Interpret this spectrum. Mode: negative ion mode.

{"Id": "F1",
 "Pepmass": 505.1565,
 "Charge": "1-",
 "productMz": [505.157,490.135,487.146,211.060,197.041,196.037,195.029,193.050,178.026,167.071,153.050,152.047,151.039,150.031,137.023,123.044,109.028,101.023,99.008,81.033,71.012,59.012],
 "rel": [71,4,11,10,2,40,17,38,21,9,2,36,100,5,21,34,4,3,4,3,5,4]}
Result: Formula C21H21F3N8O4 ([M-H]-), rings plus double bonds: 14. No structure assigned. CE 27.5.
Peak assignments: 123.044 C5H5N3O-• | 137.023 C5H3N3O2-• | 150.031 C6H4N3O2- | 178.026 C7H4N3O3- | 196.037 C7H6N3O4- | 487.146 C21H18F3N8O3- | 505.157 C21H20F3N8O4- precursor

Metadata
Species named by the depositors: Artocarpus heterophyllus
Instrument: Q Exactive
Project: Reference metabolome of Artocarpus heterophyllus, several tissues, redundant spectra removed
